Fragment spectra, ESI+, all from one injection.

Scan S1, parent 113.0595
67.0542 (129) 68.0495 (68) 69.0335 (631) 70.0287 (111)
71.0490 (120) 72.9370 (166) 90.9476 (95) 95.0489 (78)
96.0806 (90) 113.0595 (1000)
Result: The ion is C6H9O2+. Estimated probability 1.00. Elutes at 86 s.
Assigned peaks: m/z 113.0595 C6H9O2+ precursor; m/z 95.0489 C6H7O+ (H2O lost); m/z 71.0490 C4H7O+ (C2H2O lost); m/z 69.0335 C4H5O+ (C2H4O lost); m/z 67.0542 C5H7+ (CH2O2 lost)
Ranked candidates for C6H10O3 [M+H-H2O]+: (Hydroxyethyl)methacrylate, C=C(C)C(=O)OCCO 0.14; something else 0.86

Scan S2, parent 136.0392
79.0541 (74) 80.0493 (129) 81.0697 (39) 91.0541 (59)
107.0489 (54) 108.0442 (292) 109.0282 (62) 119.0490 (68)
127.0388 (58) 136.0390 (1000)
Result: The ion is C7H6NO2+. Estimated probability 0.99. Elutes at 74 s.
Assigned peaks: m/z 136.0390 C7H6NO2+ precursor; m/z 109.0282 C6H5O2+ (HCN lost); m/z 108.0442 C6H6NO+ (CO lost); m/z 80.0493 C5H6N+ (C2O2 lost)
Ranked candidates for C7H7NO3 [M+H-H2O]+: 5-Aminosalicylic acid, Nc1ccc(O)c(C(=O)O)c1 0.36; 3-Hydroxyanthranilic acid, Nc1c(O)cccc1C(=O)O 0.12; 2-Amino-5-hydroxybenzoic acid, Nc1ccc(O)cc1C(=O)O 0.06; 3-amino-4-hydroxybenzoic acid, Nc1cc(C(=O)O)ccc1O 0.04; 3-aminosalicylic acid, Nc1cccc(C(=O)O)c1O 0.04; something else 0.38

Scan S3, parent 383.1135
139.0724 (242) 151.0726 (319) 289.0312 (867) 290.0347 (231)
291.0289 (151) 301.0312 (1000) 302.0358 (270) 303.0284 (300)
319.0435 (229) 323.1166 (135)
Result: No annotation. Elutes at 104 s.

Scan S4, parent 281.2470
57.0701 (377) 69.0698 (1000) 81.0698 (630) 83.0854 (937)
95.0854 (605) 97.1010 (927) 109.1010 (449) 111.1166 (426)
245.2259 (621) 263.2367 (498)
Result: The ion is C18H33O2+. Class: Fatty Acyls. Estimated probability 1.00. Elutes at 106 s.
Assigned peaks: m/z 263.2367 C18H31O+ (H2O lost); m/z 245.2259 C18H29+ (2 H2O lost); m/z 111.1166 C8H15+ (C10H18O2 lost); m/z 109.1010 C8H13+ (C10H20O2 lost); m/z 97.1010 C7H13+ (C11H20O2 lost); m/z 95.0854 C7H11+ (C11H22O2 lost); m/z 83.0854 C6H11+ (C12H22O2 lost); m/z 81.0698 C6H9+; m/z 69.0698 C5H9+; m/z 57.0701 C4H9+

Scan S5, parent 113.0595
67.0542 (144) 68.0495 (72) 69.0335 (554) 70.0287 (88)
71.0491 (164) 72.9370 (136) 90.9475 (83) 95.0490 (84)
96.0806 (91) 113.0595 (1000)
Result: The ion is C6H9O2+. Estimated probability 1.00. Elutes at 74 s.
Assigned peaks: m/z 113.0595 C6H9O2+ precursor; m/z 95.0490 C6H7O+ (H2O lost); m/z 71.0491 C4H7O+ (C2H2O lost); m/z 69.0335 C4H5O+ (C2H4O lost); m/z 67.0542 C5H7+ (CH2O2 lost)
Ranked candidates for C6H10O3 [M+H-H2O]+: (Hydroxyethyl)methacrylate, C=C(C)C(=O)OCCO 0.14; something else 0.86

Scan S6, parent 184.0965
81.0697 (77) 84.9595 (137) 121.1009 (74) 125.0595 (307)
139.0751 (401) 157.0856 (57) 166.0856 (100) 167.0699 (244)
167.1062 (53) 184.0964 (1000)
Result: Likely formula C9H13NO3 ([M+H]+, ion C9H14NO3+). Estimated probability 0.91. Elutes at 110 s.
Assigned peaks: m/z 184.0964 C9H14NO3+ precursor; m/z 167.0699 C9H11O3+ (NH3 lost); m/z 166.0856 C9H12NO2+ (H2O lost); m/z 157.0856 C8H13O3+ (HCN lost); m/z 139.0751 C8H11O2+ (CH3NO lost); m/z 125.0595 C7H9O2+ (C2H5NO lost); m/z 81.0697 C6H9+ (C3H5NO3 lost)
Ranked candidates for C9H13NO3 [M+H]+: 3-Aipta, CC(=O)C1=C(O)C(C(C)C)NC1=O 0.20; something else 0.80

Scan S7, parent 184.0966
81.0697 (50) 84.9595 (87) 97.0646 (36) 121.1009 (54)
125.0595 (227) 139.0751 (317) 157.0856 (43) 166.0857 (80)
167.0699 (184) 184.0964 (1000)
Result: Likely formula C9H13NO3 ([M+H]+, ion C9H14NO3+). Estimated probability 0.91. Elutes at 121 s.
Assigned peaks: m/z 184.0964 C9H14NO3+ precursor; m/z 167.0699 C9H11O3+ (NH3 lost); m/z 166.0857 C9H12NO2+ (H2O lost); m/z 157.0856 C8H13O3+ (HCN lost); m/z 139.0751 C8H11O2+ (CH3NO lost); m/z 125.0595 C7H9O2+ (C2H5NO lost); m/z 97.0646 C6H9O+ (C3H5NO2 lost); m/z 81.0697 C6H9+ (C3H5NO3 lost)
Ranked candidates for C9H13NO3 [M+H]+: 3-Aipta, CC(=O)C1=C(O)C(C(C)C)NC1=O 0.20; something else 0.80

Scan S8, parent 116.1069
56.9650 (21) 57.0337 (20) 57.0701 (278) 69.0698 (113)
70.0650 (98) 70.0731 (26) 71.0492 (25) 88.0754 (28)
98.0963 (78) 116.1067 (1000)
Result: The ion is C6H14NO+. Estimated probability 1.00. Elutes at 111 s.
Assigned peaks: m/z 116.1067 C6H14NO+ precursor; m/z 98.0963 C6H12N+ (H2O lost); m/z 88.0754 C4H10NO+ (C2H4 lost); m/z 71.0492 C4H7O+ (C2H7N lost); m/z 70.0650 C4H8N+ (C2H6O lost); m/z 69.0698 C5H9+ (CH5NO lost); m/z 57.0701 C4H9+ (C2H5NO lost); m/z 57.0337 C3H5O+ (C3H9N lost)

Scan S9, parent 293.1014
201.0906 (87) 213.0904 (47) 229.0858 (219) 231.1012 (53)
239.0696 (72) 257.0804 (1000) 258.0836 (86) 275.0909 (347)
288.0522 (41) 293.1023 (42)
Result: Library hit: Altenuene; C15H16O6; [M+H]+; COc1cc(O)c2c(c1)C1=CC(O)C(O)CC1(C)OC2=O. (Benzopyrans). Elutes at 124 s.
Assigned peaks: m/z 293.1023 C15H17O6+ precursor; m/z 275.0909 C15H15O5+ (H2O lost); m/z 257.0804 C15H13O4+ (2 H2O lost); m/z 239.0696 C15H11O3+ (3 H2O lost); m/z 231.1012 C14H15O3+ (CH2O3 lost); m/z 229.0858 C14H13O3+ (CH2O2 + H2O lost); m/z 213.0904 C14H13O2+ (CH4O4 lost); m/z 201.0906 C13H13O2+ (C2H4O4 lost)

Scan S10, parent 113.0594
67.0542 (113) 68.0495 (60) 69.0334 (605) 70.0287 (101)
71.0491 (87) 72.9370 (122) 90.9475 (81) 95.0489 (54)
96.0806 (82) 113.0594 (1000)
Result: The ion is C6H9O2+. Estimated probability 1.00. Elutes at 107 s.
Assigned peaks: m/z 113.0594 C6H9O2+ precursor; m/z 95.0489 C6H7O+ (H2O lost); m/z 71.0491 C4H7O+ (C2H2O lost); m/z 69.0334 C4H5O+ (C2H4O lost); m/z 67.0542 C5H7+ (CH2O2 lost)
Ranked candidates for C6H10O3 [M+H-H2O]+: (Hydroxyethyl)methacrylate, C=C(C)C(=O)OCCO 0.14; something else 0.86

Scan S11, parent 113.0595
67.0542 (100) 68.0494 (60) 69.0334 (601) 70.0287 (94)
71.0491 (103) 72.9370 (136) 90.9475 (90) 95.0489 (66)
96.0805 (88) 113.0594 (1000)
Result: The ion is C6H9O2+. Estimated probability 1.00. Elutes at 97 s.
Assigned peaks: m/z 113.0594 C6H9O2+ precursor; m/z 95.0489 C6H7O+ (H2O lost); m/z 71.0491 C4H7O+ (C2H2O lost); m/z 69.0334 C4H5O+ (C2H4O lost); m/z 67.0542 C5H7+ (CH2O2 lost)
Ranked candidates for C6H10O3 [M+H-H2O]+: (Hydroxyethyl)methacrylate, C=C(C)C(=O)OCCO 0.14; something else 0.86

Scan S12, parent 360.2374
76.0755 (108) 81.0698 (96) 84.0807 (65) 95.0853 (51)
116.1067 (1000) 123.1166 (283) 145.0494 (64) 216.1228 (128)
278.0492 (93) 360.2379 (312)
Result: Likely formula C18H33NO6 ([M+H]+, ion C18H34NO6+). Estimated probability 0.93. Elutes at 116 s.
Assigned peaks: m/z 360.2379 C18H34NO6+ precursor; m/z 216.1228 C10H18NO4+ (C8H16O2 lost); m/z 145.0494 C6H9O4+; m/z 123.1166 C9H15+; m/z 116.1067 C6H14NO+; m/z 95.0853 C7H11+; m/z 84.0807 C5H10N+; m/z 81.0698 C6H9+; m/z 76.0755 C3H10NO+

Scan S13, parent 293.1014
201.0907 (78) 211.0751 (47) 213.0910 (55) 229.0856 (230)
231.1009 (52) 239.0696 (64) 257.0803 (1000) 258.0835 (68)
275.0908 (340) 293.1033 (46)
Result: [M+H]+ of C15H16O6. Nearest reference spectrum Altenuene, COc1cc(O)c2c(c1)C1=CC(O)C(O)CC1(C)OC2=O; the fit is partial, so an isomer is as likely. Compound class: Organoheterocyclic compounds / Benzopyrans. Elutes at 102 s.
Assigned peaks: m/z 293.1033 C15H17O6+ precursor; m/z 275.0908 C15H15O5+ (H2O lost); m/z 257.0803 C15H13O4+ (2 H2O lost); m/z 239.0696 C15H11O3+ (3 H2O lost); m/z 231.1009 C14H15O3+ (CH2O3 lost); m/z 229.0856 C14H13O3+ (CH2O2 + H2O lost); m/z 213.0910 C14H13O2+ (CH4O4 lost); m/z 211.0751 C14H11O2+ (CH6O4 lost); m/z 201.0907 C13H13O2+ (C2H4O4 lost)

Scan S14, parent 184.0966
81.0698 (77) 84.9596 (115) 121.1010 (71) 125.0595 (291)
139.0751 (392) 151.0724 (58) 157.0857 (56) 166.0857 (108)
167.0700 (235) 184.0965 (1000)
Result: Likely formula C9H13NO3 ([M+H]+, ion C9H14NO3+). Estimated probability 0.91. Elutes at 99 s.
Assigned peaks: m/z 184.0965 C9H14NO3+ precursor; m/z 167.0700 C9H11O3+ (NH3 lost); m/z 166.0857 C9H12NO2+ (H2O lost); m/z 157.0857 C8H13O3+ (HCN lost); m/z 139.0751 C8H11O2+ (CH3NO lost); m/z 125.0595 C7H9O2+ (C2H5NO lost); m/z 81.0698 C6H9+ (C3H5NO3 lost)
Ranked candidates for C9H13NO3 [M+H]+: 3-Aipta, CC(=O)C1=C(O)C(C(C)C)NC1=O 0.20; something else 0.80

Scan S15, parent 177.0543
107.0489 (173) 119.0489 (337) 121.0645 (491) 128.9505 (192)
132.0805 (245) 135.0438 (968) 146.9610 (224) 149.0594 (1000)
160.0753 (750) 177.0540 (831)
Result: The ion is C10H9O3+. Estimated probability 0.99. Elutes at 103 s.
Assigned peaks: m/z 177.0540 C10H9O3+ precursor; m/z 149.0594 C9H9O2+ (CO lost); m/z 135.0438 C8H7O2+ (C2H2O lost); m/z 121.0645 C8H9O+ (C2O2 lost); m/z 119.0489 C8H7O+ (C2H2O2 lost); m/z 107.0489 C7H7O+ (C3H2O2 lost)

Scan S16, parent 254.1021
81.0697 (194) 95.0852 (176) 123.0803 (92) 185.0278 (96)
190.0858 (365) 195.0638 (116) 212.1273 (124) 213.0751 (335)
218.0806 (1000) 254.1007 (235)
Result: The ion is C12H16NO5+. Estimated probability 0.98. Elutes at 113 s.
Assigned peaks: m/z 254.1007 C12H16NO5+ precursor; m/z 218.0806 C12H12NO3+ (2 H2O lost); m/z 213.0751 C10H13O5+ (C2H3N lost); m/z 190.0858 C11H12NO2+ (CH2O2 + H2O lost); m/z 123.0803 C8H11O+ (C4H5NO4 lost); m/z 95.0852 C7H11+ (C5H5NO5 lost); m/z 81.0697 C6H9+ (C6H7NO5 lost)

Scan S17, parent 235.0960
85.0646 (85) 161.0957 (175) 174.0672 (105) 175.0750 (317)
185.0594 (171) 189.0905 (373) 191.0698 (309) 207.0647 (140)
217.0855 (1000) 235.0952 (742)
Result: Likely formula C13H14O4 ([M+H]+, ion C13H15O4+). Estimated probability 0.81. Elutes at 79 s.
Assigned peaks: m/z 235.0952 C13H15O4+ precursor; m/z 217.0855 C13H13O3+ (H2O lost); m/z 207.0647 C11H11O4+ (C2H4 lost); m/z 191.0698 C11H11O3+ (C2H4O lost); m/z 189.0905 C12H13O2+ (CH2O2 lost); m/z 185.0594 C12H9O2+ (CH6O2 lost); m/z 175.0750 C11H11O2+ (C2H4O2 lost); m/z 174.0672 C11H10O2+•; m/z 161.0957 C11H13O+ (C2H2O3 lost); m/z 85.0646 C5H9O+ (C8H6O3 lost)

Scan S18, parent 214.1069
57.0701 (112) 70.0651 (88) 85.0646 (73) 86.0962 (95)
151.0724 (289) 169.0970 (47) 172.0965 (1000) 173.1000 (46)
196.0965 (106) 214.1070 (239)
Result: The ion is C10H16NO4+. Estimated probability 1.00. Elutes at 88 s.
Assigned peaks: m/z 214.1070 C10H16NO4+ precursor; m/z 196.0965 C10H14NO3+ (H2O lost); m/z 172.0965 C8H14NO3+ (C2H2O lost); m/z 86.0962 C5H12N+ (C5H4O4 lost); m/z 85.0646 C5H9O+ (C5H7NO3 lost); m/z 70.0651 C4H8N+ (C6H8O4 lost); m/z 57.0701 C4H9+ (C6H7NO4 lost)

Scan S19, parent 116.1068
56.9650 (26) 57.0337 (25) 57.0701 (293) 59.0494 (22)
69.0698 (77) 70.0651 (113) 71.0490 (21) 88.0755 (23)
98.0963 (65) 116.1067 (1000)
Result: The ion is C6H14NO+. Estimated probability 1.00. Elutes at 88 s.
Assigned peaks: m/z 116.1067 C6H14NO+ precursor; m/z 98.0963 C6H12N+ (H2O lost); m/z 88.0755 C4H10NO+ (C2H4 lost); m/z 71.0490 C4H7O+ (C2H7N lost); m/z 70.0651 C4H8N+ (C2H6O lost); m/z 69.0698 C5H9+ (CH5NO lost); m/z 59.0494 C3H7O+ (C3H7N lost); m/z 57.0701 C4H9+ (C2H5NO lost); m/z 57.0337 C3H5O+ (C3H9N lost)

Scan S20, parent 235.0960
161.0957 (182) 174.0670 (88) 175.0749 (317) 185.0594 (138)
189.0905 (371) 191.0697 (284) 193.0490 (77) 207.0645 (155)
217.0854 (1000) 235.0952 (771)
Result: Likely formula C13H14O4 ([M+H]+, ion C13H15O4+). Estimated probability 0.82. Elutes at 101 s.
Assigned peaks: m/z 235.0952 C13H15O4+ precursor; m/z 217.0854 C13H13O3+ (H2O lost); m/z 207.0645 C11H11O4+ (C2H4 lost); m/z 193.0490 C10H9O4+ (C3H6 lost); m/z 191.0697 C11H11O3+ (C2H4O lost); m/z 189.0905 C12H13O2+ (CH2O2 lost); m/z 185.0594 C12H9O2+ (CH6O2 lost); m/z 175.0749 C11H11O2+ (C2H4O2 lost); m/z 161.0957 C11H13O+ (C2H2O3 lost)

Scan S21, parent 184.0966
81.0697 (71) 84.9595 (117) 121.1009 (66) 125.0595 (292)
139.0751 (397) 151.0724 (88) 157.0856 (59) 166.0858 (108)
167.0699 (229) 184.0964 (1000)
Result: The ion is C9H14NO3+. Estimated probability 1.00. Elutes at 85 s.
Assigned peaks: m/z 184.0964 C9H14NO3+ precursor; m/z 167.0699 C9H11O3+ (NH3 lost); m/z 166.0858 C9H12NO2+ (H2O lost); m/z 157.0856 C8H13O3+ (HCN lost); m/z 139.0751 C8H11O2+ (CH3NO lost); m/z 125.0595 C7H9O2+ (C2H5NO lost); m/z 81.0697 C6H9+ (C3H5NO3 lost)

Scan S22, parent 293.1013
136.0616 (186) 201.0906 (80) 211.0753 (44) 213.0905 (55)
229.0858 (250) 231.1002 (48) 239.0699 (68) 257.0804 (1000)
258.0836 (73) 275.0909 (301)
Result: [M+H]+ of C15H16O6. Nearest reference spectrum Altenuene, C1=C2c3cc(OC)cc(O)c3C(=O)OC2(C)CC(O)C1O; the fit is partial, so an isomer is as likely. Class: Organoheterocyclic compounds > Benzopyrans. Elutes at 81 s.
Assigned peaks: m/z 275.0909 C15H15O5+ (H2O lost); m/z 257.0804 C15H13O4+ (2 H2O lost); m/z 239.0699 C15H11O3+ (3 H2O lost); m/z 231.1002 C14H15O3+ (CH2O3 lost); m/z 229.0858 C14H13O3+ (CH2O2 + H2O lost); m/z 213.0905 C14H13O2+ (CH4O4 lost); m/z 211.0753 C14H11O2+ (CH6O4 lost); m/z 201.0906 C13H13O2+ (C2H4O4 lost)

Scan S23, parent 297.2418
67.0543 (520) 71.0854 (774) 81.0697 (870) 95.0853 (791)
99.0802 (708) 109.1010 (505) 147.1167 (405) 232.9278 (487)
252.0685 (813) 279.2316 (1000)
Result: The ion is C18H33O3+. Estimated probability 1.00. Elutes at 103 s.
Assigned peaks: m/z 279.2316 C18H31O2+ (H2O lost); m/z 147.1167 C11H15+ (C7H18O3 lost); m/z 109.1010 C8H13+ (C10H20O3 lost); m/z 99.0802 C6H11O+ (C12H22O2 lost); m/z 95.0853 C7H11+; m/z 81.0697 C6H9+; m/z 71.0854 C5H11+; m/z 67.0543 C5H7+

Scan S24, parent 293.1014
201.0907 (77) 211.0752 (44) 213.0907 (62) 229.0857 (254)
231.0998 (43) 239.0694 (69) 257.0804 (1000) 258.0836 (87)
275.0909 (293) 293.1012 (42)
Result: Formula C15H16O6, ion [M+H]+. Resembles Altenuene (O1C(=O)c2c(O)cc(OC)cc2C2=CC(O)C(O)CC12C) but not peak for peak; possibly an isomer. Class: Organoheterocyclic compounds > Benzopyrans. Elutes at 92 s.
Assigned peaks: m/z 293.1012 C15H17O6+ precursor; m/z 275.0909 C15H15O5+ (H2O lost); m/z 257.0804 C15H13O4+ (2 H2O lost); m/z 239.0694 C15H11O3+ (3 H2O lost); m/z 229.0857 C14H13O3+ (CH2O2 + H2O lost); m/z 213.0907 C14H13O2+ (CH4O4 lost); m/z 211.0752 C14H11O2+ (CH6O4 lost); m/z 201.0907 C13H13O2+ (C2H4O4 lost)

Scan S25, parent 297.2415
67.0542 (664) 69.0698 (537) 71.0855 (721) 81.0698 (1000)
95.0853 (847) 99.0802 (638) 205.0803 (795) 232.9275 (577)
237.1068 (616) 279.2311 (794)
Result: The ion is C18H33O3+. Estimated probability 1.00. Elutes at 114 s.
Assigned peaks: m/z 279.2311 C18H31O2+ (H2O lost); m/z 99.0802 C6H11O+ (C12H22O2 lost); m/z 95.0853 C7H11+; m/z 81.0698 C6H9+; m/z 71.0855 C5H11+; m/z 69.0698 C5H9+; m/z 67.0542 C5H7+

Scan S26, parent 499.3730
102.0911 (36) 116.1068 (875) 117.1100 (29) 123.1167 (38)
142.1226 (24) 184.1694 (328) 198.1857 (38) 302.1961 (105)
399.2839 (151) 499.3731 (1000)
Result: Likely formula C27H50N2O6 ([M+H]+, ion C27H51N2O6+). Estimated probability 0.94. Elutes at 124 s.
Assigned peaks: m/z 499.3731 C27H51N2O6+ precursor; m/z 399.2839 C21H39N2O5+ (C6H12O lost); m/z 302.1961 C15H28NO5+ (C12H23NO lost); m/z 198.1857 C12H24NO+; m/z 184.1694 C11H22NO+; m/z 123.1167 C9H15+; m/z 116.1068 C6H14NO+; m/z 102.0911 C5H12NO+

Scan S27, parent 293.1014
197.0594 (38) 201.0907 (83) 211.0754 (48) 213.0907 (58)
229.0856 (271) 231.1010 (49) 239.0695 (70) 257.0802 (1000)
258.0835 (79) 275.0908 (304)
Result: Putatively Altenuene (C15H16O6, [M+H]+): COc1cc(O)c2c(c1)C1=CC(O)C(O)CC1(C)OC2=O. Compound class: Organoheterocyclic compounds > Benzopyrans. Elutes at 113 s.
Assigned peaks: m/z 275.0908 C15H15O5+ (H2O lost); m/z 257.0802 C15H13O4+ (2 H2O lost); m/z 239.0695 C15H11O3+ (3 H2O lost); m/z 231.1010 C14H15O3+ (CH2O3 lost); m/z 229.0856 C14H13O3+ (CH2O2 + H2O lost); m/z 213.0907 C14H13O2+ (CH4O4 lost); m/z 211.0754 C14H11O2+ (CH6O4 lost); m/z 201.0907 C13H13O2+ (C2H4O4 lost); m/z 197.0594 C13H9O2+ (C2H8O4 lost)

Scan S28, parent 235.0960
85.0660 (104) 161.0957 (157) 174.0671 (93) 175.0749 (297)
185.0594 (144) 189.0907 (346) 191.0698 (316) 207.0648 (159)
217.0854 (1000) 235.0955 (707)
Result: Likely formula C13H14O4 ([M+H]+, ion C13H15O4+). Estimated probability 0.82. Elutes at 90 s.
Assigned peaks: m/z 235.0955 C13H15O4+ precursor; m/z 217.0854 C13H13O3+ (H2O lost); m/z 207.0648 C11H11O4+ (C2H4 lost); m/z 191.0698 C11H11O3+ (C2H4O lost); m/z 189.0907 C12H13O2+ (CH2O2 lost); m/z 185.0594 C12H9O2+ (CH6O2 lost); m/z 175.0749 C11H11O2+ (C2H4O2 lost); m/z 161.0957 C11H13O+ (C2H2O3 lost)

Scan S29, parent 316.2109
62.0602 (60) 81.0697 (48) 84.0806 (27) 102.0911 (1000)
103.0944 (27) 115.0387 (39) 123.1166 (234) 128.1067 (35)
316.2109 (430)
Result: Likely formula C16H29NO5 ([M+H]+, ion C16H30NO5+). Class: Fatty Acyls. Estimated probability 0.91. Elutes at 119 s.
Assigned peaks: m/z 316.2109 C16H30NO5+ precursor; m/z 123.1166 C9H15+ (C7H15NO5 lost); m/z 102.0911 C5H12NO+; m/z 81.0697 C6H9+; m/z 62.0602 C2H8NO+
Ranked candidates for C16H29NO5 [M+H]+: COC(=O)CCC(=O)OCCN1C(C)(C)CC(O)CC1(C)C 0.11; CC1(C)CC(OC(=O)CCCC(=O)O)CC(C)(C)N1CCO (in silico) 0.03; COC(=O)CCC(=O)OC1CC(C)(C)N(CCO)C(C)(C)C1 (in silico) 0.03; something else 0.83

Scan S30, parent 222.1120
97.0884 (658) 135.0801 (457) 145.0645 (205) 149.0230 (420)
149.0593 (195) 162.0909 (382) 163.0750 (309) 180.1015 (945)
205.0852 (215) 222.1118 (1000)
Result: The ion is C12H16NO3+. Estimated probability 0.98. Elutes at 102 s.
Assigned peaks: m/z 222.1118 C12H16NO3+ precursor; m/z 205.0852 C12H13O3+ (NH3 lost); m/z 180.1015 C10H14NO2+ (C2H2O lost); m/z 163.0750 C10H11O2+ (C2H5NO lost); m/z 162.0909 C10H12NO+ (C2H4O2 lost); m/z 149.0593 C9H9O2+ (C3H7NO lost); m/z 149.0230 C8H5O3+ (C4H11N lost); m/z 145.0645 C10H9O+ (C2H7NO2 lost); m/z 135.0801 C9H11O+ (C3H5NO2 lost)

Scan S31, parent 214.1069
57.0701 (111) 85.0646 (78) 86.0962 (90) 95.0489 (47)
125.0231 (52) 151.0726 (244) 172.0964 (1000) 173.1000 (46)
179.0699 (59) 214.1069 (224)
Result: The ion is C10H16NO4+. Estimated probability 1.00. Elutes at 75 s.
Assigned peaks: m/z 214.1069 C10H16NO4+ precursor; m/z 179.0699 C10H11O3+ (H2O + NH3 lost); m/z 172.0964 C8H14NO3+ (C2H2O lost); m/z 125.0231 C6H5O3+ (C4H11NO lost); m/z 95.0489 C6H7O+ (C4H9NO3 lost); m/z 86.0962 C5H12N+ (C5H4O4 lost); m/z 85.0646 C5H9O+ (C5H7NO3 lost); m/z 57.0701 C4H9+ (C6H7NO4 lost)

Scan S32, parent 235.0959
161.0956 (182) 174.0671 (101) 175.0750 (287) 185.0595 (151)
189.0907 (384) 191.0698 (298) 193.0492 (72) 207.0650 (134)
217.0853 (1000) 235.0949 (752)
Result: Likely formula C13H14O4 ([M+H]+, ion C13H15O4+). Estimated probability 0.83. Elutes at 111 s.
Assigned peaks: m/z 235.0949 C13H15O4+ precursor; m/z 217.0853 C13H13O3+ (H2O lost); m/z 207.0650 C11H11O4+ (C2H4 lost); m/z 193.0492 C10H9O4+ (C3H6 lost); m/z 191.0698 C11H11O3+ (C2H4O lost); m/z 189.0907 C12H13O2+ (CH2O2 lost); m/z 185.0595 C12H9O2+ (CH6O2 lost); m/z 175.0750 C11H11O2+ (C2H4O2 lost); m/z 174.0671 C11H10O2+•; m/z 161.0956 C11H13O+ (C2H2O3 lost)

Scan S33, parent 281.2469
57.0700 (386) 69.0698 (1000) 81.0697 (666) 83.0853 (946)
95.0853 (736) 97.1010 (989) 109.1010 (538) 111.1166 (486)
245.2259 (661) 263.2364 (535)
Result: The ion is C18H33O2+. Class: Fatty Acyls. Estimated probability 1.00. Elutes at 117 s.
Assigned peaks: m/z 263.2364 C18H31O+ (H2O lost); m/z 245.2259 C18H29+ (2 H2O lost); m/z 111.1166 C8H15+ (C10H18O2 lost); m/z 109.1010 C8H13+ (C10H20O2 lost); m/z 97.1010 C7H13+ (C11H20O2 lost); m/z 95.0853 C7H11+ (C11H22O2 lost); m/z 83.0853 C6H11+ (C12H22O2 lost); m/z 81.0697 C6H9+; m/z 69.0698 C5H9+; m/z 57.0700 C4H9+

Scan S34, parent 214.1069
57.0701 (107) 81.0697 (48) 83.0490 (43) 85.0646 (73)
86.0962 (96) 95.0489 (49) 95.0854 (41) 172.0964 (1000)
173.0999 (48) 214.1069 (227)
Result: The ion is C10H16NO4+. Estimated probability 1.00. Elutes at 110 s.
Assigned peaks: m/z 214.1069 C10H16NO4+ precursor; m/z 172.0964 C8H14NO3+ (C2H2O lost); m/z 95.0854 C7H11+ (C3H5NO4 lost); m/z 95.0489 C6H7O+ (C4H9NO3 lost); m/z 85.0646 C5H9O+ (C5H7NO3 lost); m/z 83.0490 C5H7O+ (C5H9NO3 lost); m/z 81.0697 C6H9+ (C4H7NO4 lost); m/z 57.0701 C4H9+ (C6H7NO4 lost)

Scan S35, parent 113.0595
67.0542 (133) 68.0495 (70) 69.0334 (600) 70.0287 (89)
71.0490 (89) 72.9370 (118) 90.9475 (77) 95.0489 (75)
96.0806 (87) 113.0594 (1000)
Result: The ion is C6H9O2+. Estimated probability 1.00. Elutes at 118 s.
Assigned peaks: m/z 113.0594 C6H9O2+ precursor; m/z 95.0489 C6H7O+ (H2O lost); m/z 71.0490 C4H7O+ (C2H2O lost); m/z 69.0334 C4H5O+ (C2H4O lost); m/z 67.0542 C5H7+ (CH2O2 lost)
Ranked candidates for C6H10O3 [M+H-H2O]+: (Hydroxyethyl)methacrylate, C=C(C)C(=O)OCCO 0.14; something else 0.86

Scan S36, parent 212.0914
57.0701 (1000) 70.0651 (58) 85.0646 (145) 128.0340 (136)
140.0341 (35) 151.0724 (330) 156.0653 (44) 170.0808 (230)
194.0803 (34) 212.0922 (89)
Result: The ion is C10H14NO4+. Estimated probability 1.00. Elutes at 78 s.
Assigned peaks: m/z 212.0922 C10H14NO4+ precursor; m/z 170.0808 C8H12NO3+ (C2H2O lost); m/z 156.0653 C7H10NO3+ (C3H4O lost); m/z 128.0340 C5H6NO3+ (C5H8O lost); m/z 85.0646 C5H9O+ (C5H5NO3 lost); m/z 70.0651 C4H8N+ (C6H6O4 lost); m/z 57.0701 C4H9+ (C6H5NO4 lost)

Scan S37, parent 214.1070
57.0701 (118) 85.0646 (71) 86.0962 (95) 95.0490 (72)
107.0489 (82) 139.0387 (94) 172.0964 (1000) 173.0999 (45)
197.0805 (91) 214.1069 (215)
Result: The ion is C10H16NO4+. Estimated probability 1.00. Elutes at 121 s.
Assigned peaks: m/z 214.1069 C10H16NO4+ precursor; m/z 197.0805 C10H13O4+ (NH3 lost); m/z 172.0964 C8H14NO3+ (C2H2O lost); m/z 139.0387 C7H7O3+ (C3H9NO lost); m/z 107.0489 C7H7O+ (C3H9NO3 lost); m/z 95.0490 C6H7O+ (C4H9NO3 lost); m/z 85.0646 C5H9O+ (C5H7NO3 lost); m/z 57.0701 C4H9+ (C6H7NO4 lost)

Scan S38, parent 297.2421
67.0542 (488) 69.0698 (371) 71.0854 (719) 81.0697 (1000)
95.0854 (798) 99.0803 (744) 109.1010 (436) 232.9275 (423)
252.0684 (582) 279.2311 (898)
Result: The ion is C18H33O3+. Estimated probability 1.00. Elutes at 79 s.
Assigned peaks: m/z 279.2311 C18H31O2+ (H2O lost); m/z 109.1010 C8H13+ (C10H20O3 lost); m/z 99.0803 C6H11O+ (C12H22O2 lost); m/z 95.0854 C7H11+; m/z 81.0697 C6H9+; m/z 71.0854 C5H11+; m/z 69.0698 C5H9+; m/z 67.0542 C5H7+

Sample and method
Source: Alternaria
Acquired on: Q Exactive
Preparation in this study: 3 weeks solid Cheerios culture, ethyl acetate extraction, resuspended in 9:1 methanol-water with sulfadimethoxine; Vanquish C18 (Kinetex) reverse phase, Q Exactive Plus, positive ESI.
Material: fungal culture extract
Time: 3 weeks
Extract: ethyl acetate
Method: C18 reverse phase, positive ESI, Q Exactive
Project: Chemical and Genetic Fungal Diversity
MassIVE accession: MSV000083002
